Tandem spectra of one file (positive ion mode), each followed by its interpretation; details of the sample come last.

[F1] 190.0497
162.055,"100" C9H8NO2+ loss of CO
86.097,"26"
132.102,"14"
143.118,"10"
87.044,"5"
ID: C10H8NO3+; most likely C10H7NO3 as [M+H]+. No structure assigned. Estimated probability 1.00. tR 39 s.
Candidates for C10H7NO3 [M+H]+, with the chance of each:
  Kynurenic acid, O=C(O)c1cc(=O)c2ccccc2[nH]1 (0.30)
  8-hydroxy-2-quinolinecarboxylic acid, O=C(O)c1ccc2cccc(O)c2n1 (0.09)
  none of these (0.61)

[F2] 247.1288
86.097,"100" C5H12N+
72.081,"28" C4H10N+
148.061,"9" C5H10NO4+ loss of C5H9NO
183.113,"7" C9H15N2O2+ loss of CH2O2 + H2O
247.130,"6" C10H19N2O5+ (precursor)
147.051,"5"
84.045,"4" C4H6NO+
ID: C10H19N2O5+; most likely C10H18N2O5 as [M+H]+. No structure assigned. Estimated probability 0.95. tR 21 s.
Candidates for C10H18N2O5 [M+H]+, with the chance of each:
  Ile-Asp, CCC(C)C(N)C(=O)NC(CC(=O)O)C(=O)O (0.14)
  Leu-Asp, CC(C)CC(N)C(=O)NC(CC(=O)O)C(=O)O (0.12)
  Asp-Ile, CCC(C)C(NC(=O)C(N)CC(=O)O)C(=O)O (0.03)
  none of these (0.71)

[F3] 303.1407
303.141,"100" C12H24NaO7+ (precursor)
231.084,"23" C8H16NaO6+ loss of C4H8O
259.079,"3" C9H16NaO7+ loss of C3H8
275.110,"2" C10H20NaO7+ loss of C2H4
86.097,"2"
245.100,"2" C9H18NaO6+ loss of C3H6O
110.071,"1"
ID: C12H24NaO7+; most likely C12H24O7 as [M+Na]+. No structure assigned. This ion alone may not settle the call. Estimated probability 0.90. tR 124 s.

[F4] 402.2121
202.107,"100" C9H16NO4+
402.212,"33" C19H32NO8+ (precursor)
123.117,"30" C9H15+
145.050,"24" C6H9O4+
84.081,"5" C5H10N+
102.092,"4" C5H12NO+
ID: C19H32NO8+; most likely C19H31NO8 as [M+H]+. No structure assigned. Likely class: Carboxylic acids and derivatives. Estimated probability 0.96. tR 122 s.
Candidates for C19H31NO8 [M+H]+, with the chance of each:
  CC1(C)CC(OC(=O)CCC(=O)O)CC(C)(C)N1CCOC(=O)CCC(=O)O (in silico) (0.22)
  none of these (0.78)

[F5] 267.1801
89.060,"100" C4H9O2+
90.063,"42"
133.086,"18"
73.065,"17" C4H9O+
134.089,"13"
117.091,"12" C6H13O2+
87.044,"7" C4H7O2+
91.064,"6"
88.048,"4"
ID: C12H27O6+; most likely C12H26O6 as [M+H]+. No structure assigned. Likely class: Organooxygen compounds. Estimated probability 0.99. tR 156 s.
Candidates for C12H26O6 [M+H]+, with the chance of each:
  3,6,9,12,15-Pentaoxaheptadecan-1-ol, CCOCCOCCOCCOCCOCCO (0.45)
  none of these (0.55)

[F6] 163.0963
87.044,"100" C4H7O2+ loss of C3H8O2
59.050,"43" C3H7O+
89.060,"20" C4H9O2+ loss of C3H6O2
105.034,"13"
103.075,"11" C5H11O2+ loss of C2H4O2
77.060,"4" C3H9O2+ loss of C4H6O2
ID: Ion formula C7H15O4+; adduct and structure open. Estimated probability 1.00. tR 31 s.

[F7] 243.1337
86.097,"100" C5H12N+
84.045,"71" C4H6NO+
132.102,"61" C6H14NO2+
197.129,"52" C10H17N2O2+ loss of CH2O2
129.066,"13" C5H9N2O2+
243.134,"12" C11H19N2O4+ (precursor)
83.061,"9"
141.066,"7"
225.160,"5"
ID: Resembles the [M+H]+ spectrum of Pyroglutamylvaline (CC(C)C(NC(=O)C1CCC(=O)N1)C(=O)O, m/z 229.1183); the precursor differs by +CH2. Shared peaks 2, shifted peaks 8. That gives C11H18N2O4 ([M+H]+). Likely change: one more CH2 (methylated form or homolog). The formula is firmer than the structure. tR 39 s.

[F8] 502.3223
89.060,"100" C4H9O2+
133.086,"59"
177.112,"14" C8H17O4+
87.044,"8" C4H7O2+
ID: Ion formula C22H48NO11+; adduct and structure open. Estimated probability 1.00. tR 165 s.
Candidates, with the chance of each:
  NCCOCCOCCOCCOCCOCCOCCOCCOCCOCCOCCO as [M+H]+ (0.14)
  C=COCCOCCOCCOCCOCCOCCOCCOCCOCCOCCO as [M+NH4]+ (0.14)
  1,4,7,10,13,16,19,22,25,28,31-undecaoxacyclotritriacontane, C1COCCOCCOCCOCCOCCOCCOCCOCCOCCOCCO1 as [M+NH4]+ (0.06)
  CC(C)(C)OC(=O)COCCOCCOCCOCCOCCOCCOCCOCCO as [M+NH4]+ (0.03)
  none of these (0.63)

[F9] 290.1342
290.134,"100" C11H20N3O6+ (precursor)
146.092,"16" C5H12N3O2+
200.103,"12" C8H14N3O3+ loss of C3H6O3
272.125,"8" C11H18N3O5+ loss of H2O
200.049,"7"
70.065,"6" C4H8N+
87.044,"5" C4H7O2+
84.081,"3" C5H10N+
159.028,"3" C4H5N3O4+•
86.061,"3" C4H8NO+
129.102,"3" C6H13N2O+
144.065,"3" C6H10NO3+
72.081,"3" C4H10N+
114.066,"3" C4H8N3O+
ID: Best ion formula, uncertain: C11H20N3O6+. Estimated probability 0.56. tR 20 s.

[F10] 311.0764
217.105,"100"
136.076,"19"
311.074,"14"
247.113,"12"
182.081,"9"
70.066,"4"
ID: No annotation. tR 26 s.

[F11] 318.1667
86.097,"100" C5H12N+
72.081,"49" C4H10N+
157.134,"48" C8H17N2O+
143.118,"29" C7H15N2O+
84.081,"25" C5H10N+
129.103,"25" C6H13N2O+
102.055,"25" C4H8NO2+
173.092,"16" C7H13N2O3+
185.165,"15" C10H21N2O+
118.086,"14" C5H12NO2+
171.149,"14" C9H19N2O+
70.065,"13" C4H8N+
185.129,"13" C9H17N2O2+
148.061,"13" C5H10NO4+
ID: C13H24N3O6+; most likely C13H23N3O6 as [M+H]+. No structure assigned. Estimated probability 0.95. tR 28 s.

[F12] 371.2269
89.060,"100" C4H9O2+
133.086,"45"
353.180,"8"
ID: Ion formula C16H35O9+; adduct and structure open. Estimated probability 0.92. tR 35 s.

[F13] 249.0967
103.039,"100" C4H7O3+
87.044,"25" C4H7O2+
147.065,"17" C6H11O4+
89.060,"7" C4H9O2+
249.096,"6" C10H17O7+ (precursor)
107.070,"5" C4H11O3+
104.053,"5"
59.050,"5" C3H7O+
ID: C10H17O7+; most likely C10H16O7 as [M+H]+. No structure assigned. Estimated probability 0.87. tR 43 s.
Candidates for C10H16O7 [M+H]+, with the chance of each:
  1,4,7,10,13-pentaoxacyclopentadecane-2,6-dione, O=C1COCC(=O)OCCOCCOCCO1 (0.19)
  1,4,7,10,13-pentaoxacyclopentadecane-2,12-dione, O=C1COCCOCCOCC(=O)OCCO1 (0.04)
  O=C1COCCOCCOCCOC(=O)CO1 (in silico) (0.03)
  O=C1COCCOCC(=O)OCCOCCO1 (in silico) (0.03)
  none of these (0.71)

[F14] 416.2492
89.060,"100" C4H9O2+
103.039,"80" C4H7O3+
133.086,"47"
87.044,"36" C4H7O2+
147.065,"16" C6H11O4+
177.112,"12" C8H17O4+
131.070,"12" C6H11O3+
86.097,"11"
191.091,"9" C8H15O5+
297.154,"7" C12H25O8+
381.175,"7"
107.070,"6" C4H11O3+
90.063,"6"
103.075,"6" C5H11O2+
ID: C17H38NO10+; most likely C17H34O10 as [M+NH4]+. No structure assigned. Estimated probability 0.91. tR 143 s.
Candidates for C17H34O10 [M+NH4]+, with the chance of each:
  COC(=O)COCCOCCOCCOCCOCCOCCOCCO (0.37)
  O=C(O)CCOCCOCCOCCOCCOCCOCCOCCO (0.07)
  none of these (0.56)

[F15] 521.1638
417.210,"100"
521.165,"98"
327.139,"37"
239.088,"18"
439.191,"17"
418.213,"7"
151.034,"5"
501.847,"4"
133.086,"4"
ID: No annotation. tR 127 s.

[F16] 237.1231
120.081,"100" C8H10N+
192.066,"39" C10H10NO3+ loss of C2H7N
86.060,"24" C4H8NO+
87.044,"21" C4H7O2+
137.108,"12" C8H13N2+
192.102,"12" C11H14NO2+ loss of CH3NO
101.060,"10" C5H9O2+
237.125,"8" C12H17N2O3+ (precursor)
ID: Ion formula C12H17N2O3+; adduct and structure open. Estimated probability 0.99. tR 36 s.
Candidates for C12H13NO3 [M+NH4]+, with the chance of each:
  O=C(O)CCC(=O)N1CCc2ccccc21 (0.10)
  none of these (0.90)

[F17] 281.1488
136.076,"100" C8H10NO+ tyrosine immonium
281.150,"20" C14H21N2O4+ (precursor)
120.081,"16"
72.081,"14" C4H10N+ valine immonium
119.049,"7" C8H7O+
91.054,"6" C7H7+ benzyl/tropylium
116.071,"5" C5H10NO2+ (piece *NC(C(=O)O)C(C)C)
ID: Tyrosyl-Valine, C14H20N2O4, [M+H]+, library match (level 2). SMILES CC(C)C(NC(=O)C(N)Cc1ccc(O)cc1)C(=O)O. tR 36 s.

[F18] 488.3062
117.055,"100" C5H9O3+
89.060,"92" C4H9O2+
133.086,"61"
103.039,"46" C4H7O3+
87.044,"36" C4H7O2+
73.029,"22" C3H5O2+
59.050,"15" C3H7O+
161.081,"14" C7H13O4+
177.112,"13" C8H17O4+
488.308,"8" C21H46NO11+ (precursor)
86.097,"8"
385.206,"7" C16H33O10+
147.065,"4" C6H11O4+
ID: C21H46NO11+; most likely C21H42O11 as [M+NH4]+. No structure assigned. Likely class: Carboxylic acids and derivatives. Estimated probability 0.96. tR 178 s.
Candidates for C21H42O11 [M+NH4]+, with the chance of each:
  CCOCCOCCOCCOCCOCCOCCOCCOCCOCC(=O)OC (0.40)
  CCOC(=O)CCOCCOCCOCCOCCOCCOCCOCCOCCO (0.25)
  none of these (0.35)

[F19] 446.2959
89.060,"100" C4H9O2+
133.086,"58"
87.044,"57" C4H7O2+
86.097,"49"
72.081,"33"
131.071,"15" C6H11O3+
177.112,"15" C8H17O4+
84.081,"11"
119.070,"10" C5H11O3+
201.123,"7"
243.132,"7"
256.847,"7"
206.072,"7"
70.065,"7"
ID: Ion formula C19H44NO10+; adduct and structure open. Likely class: Organooxygen compounds. Estimated probability 0.99. tR 141 s.

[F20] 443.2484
89.060,"100" C4H9O2+
117.055,"95" C5H9O3+
73.029,"57" C3H5O2+
133.086,"47"
59.050,"29" C3H7O+
87.044,"13" C4H7O2+
103.039,"6" C4H7O3+
161.081,"6" C7H13O4+
177.112,"6" C8H17O4+
115.075,"5" C6H11O2+
ID: C19H39O11+; most likely C19H38O11 as [M+H]+. No structure assigned. Likely class: Carboxylic acids and derivatives. Estimated probability 0.95. tR 177 s.
Candidates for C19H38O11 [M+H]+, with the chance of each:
  COC(=O)COCCOCCOCCOCCOCCOCCOCCOCCO (0.43)
  O=C(O)CCOCCOCCOCCOCCOCCOCCOCCOCCO (0.10)
  none of these (0.47)

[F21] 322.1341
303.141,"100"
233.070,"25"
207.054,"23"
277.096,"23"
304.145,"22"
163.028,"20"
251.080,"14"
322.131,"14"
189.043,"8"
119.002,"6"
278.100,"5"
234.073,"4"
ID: No annotation. tR 96 s.

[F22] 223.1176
117.055,"100" C5H9O3+
122.096,"80"
59.050,"34" C3H7O+
101.060,"18" C5H9O2+
55.055,"14" C4H7+
123.100,"9"
87.044,"9" C4H7O2+
89.060,"7" C4H9O2+
ID: C9H19O6+; most likely C9H18O6 as [M+H]+. No structure assigned. Estimated probability 0.97. tR 73 s.

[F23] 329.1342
311.124,"100" C14H19N2O6+ loss of H2O
105.070,"66" C8H9+
196.097,"45" C10H14NO3+
293.112,"42" C14H17N2O5+ loss of 2 H2O
178.086,"35" C10H12NO2+
160.075,"20" C10H10NO+
265.118,"19" C13H17N2O4+ loss of CH2O2 + H2O
70.066,"17" C4H8N+
247.108,"17" C13H15N2O3+ loss of CH6O4
224.092,"14" C11H14NO4+
249.124,"13" C13H17N2O3+ loss of CH4O4
72.081,"12" C4H10N+
203.118,"11" C12H15N2O+
84.081,"7" C5H10N+
ID: C14H21N2O7+; most likely C14H20N2O7 as [M+H]+. No structure assigned. Estimated probability 0.93. tR 29 s.

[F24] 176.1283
176.128,"100" C8H18NO3+ (precursor)
140.107,"57" C8H14NO+ loss of 2 H2O
101.060,"39" C5H9O2+ loss of C3H9NO
72.081,"28" C4H10N+
149.012,"25"
147.050,"22"
70.065,"22" C4H8N+
112.112,"21" C7H14N+ loss of CH2O2 + H2O
56.965,"19"
158.118,"19" C8H16NO2+ loss of H2O
103.024,"17"
129.102,"17"
58.066,"16" C3H8N+
116.071,"16" C5H10NO2+ loss of C3H8O
ID: C8H18NO3+; most likely C8H17NO3 as [M+H]+. No structure assigned. Estimated probability 0.99. tR 21 s.
Candidates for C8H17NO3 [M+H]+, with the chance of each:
  5-(2-hydroxypropylamino)pentanoic acid, CC(O)CNCCCCC(=O)O (0.29)
  none of these (0.71)

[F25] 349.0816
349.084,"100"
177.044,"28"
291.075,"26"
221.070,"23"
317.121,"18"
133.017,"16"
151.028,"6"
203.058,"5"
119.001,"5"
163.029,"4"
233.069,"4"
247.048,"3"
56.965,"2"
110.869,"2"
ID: Not annotated. tR 113 s.

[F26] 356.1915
103.039,"100" C4H7O3+
265.128,"45" C11H21O7+ loss of C3H9NO2
74.097,"29"
103.075,"25" C5H11O2+
87.044,"11" C4H7O2+
191.092,"11" C8H15O5+
311.134,"9" C12H23O9+ loss of C2H7N
147.065,"9" C6H11O4+
60.081,"9"
235.119,"8"
133.101,"6"
163.096,"6" C7H15O4+
118.158,"6"
292.192,"6"
ID: Ion formula C14H30NO9+; adduct and structure open. Estimated probability 0.95. tR 109 s.

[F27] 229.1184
72.081,"100" C4H10N+
183.113,"91" C9H15N2O2+ loss of CH2O2
84.045,"74" C4H6NO+
118.086,"58" C5H12NO2+
183.029,"52"
229.118,"44" C10H17N2O4+ (precursor)
83.061,"24" C4H7N2+
70.065,"12" C4H8N+
138.092,"12" C8H12NO+ loss of C2H5NO3
211.108,"11" C10H15N2O3+ loss of H2O
205.056,"10"
182.130,"9"
103.024,"8"
155.118,"8" C8H15N2O+ loss of C2H2O3
ID: Ion formula C10H17N2O4+; adduct and structure open. Likely class: Carboxylic acids and derivatives. Estimated probability 1.00. tR 22 s.
Candidates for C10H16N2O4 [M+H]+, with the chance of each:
  Pyroglutamylvaline, CC(C)C(NC(=O)C1CCC(=O)N1)C(=O)O (0.29)
  3-(3,6-dioxo-5-propan-2-ylpiperazin-2-yl)propanoic acid, CC(C)C1NC(=O)C(CCC(=O)O)NC1=O (0.07)
  none of these (0.64)

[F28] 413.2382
87.044,"100" C4H7O2+
89.060,"24" C4H9O2+
291.097,"20"
115.075,"11" C6H11O2+
133.086,"10"
190.086,"8"
ID: C18H37O10+; most likely C18H36O10 as [M+H]+. No structure assigned. Estimated probability 0.95. tR 179 s.
Candidates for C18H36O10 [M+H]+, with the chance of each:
  CC(=O)OCCOCCOCCOCCOCCOCCOCCOCCO (in silico) (0.15)
  OCCOCCOCCOC=COCCOCCOCCOCCOCCO (0.08)
  COC(=O)CCOCCOCCOCCOCCOCCOCCOCCO (0.07)
  none of these (0.70)

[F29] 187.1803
86.097,"100" C5H12N+
146.060,"76"
187.181,"43" C10H23N2O+ (precursor)
170.154,"38" C10H20NO+ loss of NH3
70.065,"22" C4H8N+
118.065,"18"
144.081,"12"
103.123,"9" C5H15N2+ loss of C5H8O
85.065,"7" C5H9O+
57.070,"7" C4H9+
114.091,"6" C6H12NO+ loss of C4H11N
170.060,"4"
ID: C10H23N2O+; most likely C10H22N2O as [M+H]+. No structure assigned. Estimated probability 0.99. tR 64 s.
Candidates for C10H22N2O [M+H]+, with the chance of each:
  C5:0 Cadaverine, CCCCC(=O)NCCCCCN (in silico) (0.08)
  N-(5-aminopentyl)-3-methylbutanamide, CC(C)CC(=O)NCCCCCN (in silico) (0.04)
  none of these (0.88)

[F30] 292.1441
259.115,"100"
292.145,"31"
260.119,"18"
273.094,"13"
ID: Unknown. tR 64 s.

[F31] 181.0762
181.076,"100" C12H9N2+ (precursor)
154.065,"40" C11H8N+ loss of HCN
122.097,"10"
163.075,"3"
136.076,"2"
176.981,"2"
93.070,"2"
139.039,"2"
155.069,"2"
81.070,"2"
135.080,"2"
111.044,"2"
ID: Ion formula C12H9N2+; adduct and structure open. Estimated probability 0.94. tR 150 s.
Candidates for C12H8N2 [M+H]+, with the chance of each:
  Phenazine, c1ccc2nc3ccccc3nc2c1 (0.38)
  1,10-Phenanthroline, c1cnc2c(c1)ccc1cccnc12 (0.13)
  none of these (0.49)

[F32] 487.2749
73.029,"100" C3H5O2+
89.060,"89" C4H9O2+
133.086,"44"
117.055,"17" C5H9O3+
87.044,"9" C4H7O2+
177.112,"7" C8H17O4+
59.050,"6" C3H7O+
ID: Best ion formula, uncertain: C21H43O12+. Estimated probability 0.54. tR 183 s.
Candidates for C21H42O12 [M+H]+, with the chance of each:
  O=COCCOCCOCCOCCOCCOCCOCCOCCOCCOCCO (in silico) (0.14)
  none of these (0.86)

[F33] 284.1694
89.060,"100" C4H9O2+
133.086,"38"
73.029,"18" C3H5O2+
239.149,"13" C10H23O6+ loss of CH3NO
177.112,"6" C8H17O4+
90.063,"4"
ID: C11H26NO7+; most likely C11H22O7 as [M+NH4]+. No structure assigned. Likely class: Carboxylic acids and derivatives. Estimated probability 0.94. tR 123 s.
Candidates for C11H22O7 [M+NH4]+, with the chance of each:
  O=COCCOCCOCCOCCOCCO (in silico) (0.21)
  none of these (0.79)

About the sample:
Species: Homo sapiens
Mass spectrometer: Q Exactive
Preparation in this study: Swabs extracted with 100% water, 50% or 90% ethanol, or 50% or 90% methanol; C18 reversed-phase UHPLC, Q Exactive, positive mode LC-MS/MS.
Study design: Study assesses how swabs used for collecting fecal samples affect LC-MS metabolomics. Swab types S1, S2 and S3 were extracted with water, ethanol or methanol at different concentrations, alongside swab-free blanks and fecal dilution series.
Swab type: S1
Material: feces
Method: C18 RP-UHPLC Q Exactive positive
Extract: 90% methanol
Study: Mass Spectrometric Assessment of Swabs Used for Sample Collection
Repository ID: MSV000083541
